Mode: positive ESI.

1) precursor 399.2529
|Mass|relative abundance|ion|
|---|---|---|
|81.0699|577|C6H9+|
|93.0700|603|C7H9+|
|109.0649|999|C7H9O+|
|119.0856|504|C9H11+|
|133.1012|487|C10H13+|
|157.1012|569|C12H13+|
|201.1275|656|C14H17O+|
|211.1482|517|C16H19+|
|229.1585|929|C16H21O+|
|399.2540|640|C25H35O4+ (precursor)|
ID: Ion formula C25H35O4+; adduct and structure open. Confidence 1.00. Observed at 284 s.

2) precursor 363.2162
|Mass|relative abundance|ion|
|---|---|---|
|95.0856|337|C7H11+|
|107.0856|472|C8H11+|
|123.0441|756|C7H7O2+|
|141.0547|334|C7H9O3+|
|205.1588|392|C14H21O+|
|223.1692|639|C14H23O2+|
|309.1849|401|C21H25O2+ (loss of 3 H2O)|
|327.1956|656|C21H27O3+ (loss of 2 H2O)|
|345.2064|850|C21H29O4+ (loss of H2O)|
|363.2176|999|C21H31O5+ (precursor)|
ID: Ion formula C21H31O5+; adduct and structure open. Likely class: Prenol lipids. Confidence 1.00. Observed at 284 s.

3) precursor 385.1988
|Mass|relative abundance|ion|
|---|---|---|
|95.0855|39|C7H11+|
|107.0856|37|C8H11+|
|119.0856|51|C9H11+|
|123.0804|32|C8H11O+|
|163.0366|67|C7H8NaO3+|
|227.1433|34|C16H19O+|
|245.1513|350|C14H22NaO2+|
|246.1556|33||
|313.1409|47|C17H22NaO4+ (loss of C4H8O)|
|385.1984|999|C21H30NaO5+ (precursor)|
ID: Likely formula C21H30O5 ([M+Na]+, ion C21H30NaO5+). Confidence 0.90. Observed at 284 s.

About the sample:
Source: Alternaria
Acquired on: Q Exactive
Preparation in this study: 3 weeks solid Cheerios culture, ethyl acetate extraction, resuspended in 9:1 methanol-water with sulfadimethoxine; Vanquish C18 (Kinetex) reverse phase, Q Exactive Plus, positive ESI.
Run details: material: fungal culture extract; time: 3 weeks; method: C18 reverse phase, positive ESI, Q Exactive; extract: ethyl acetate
Project: Chemical and Genetic Fungal Diversity
Repository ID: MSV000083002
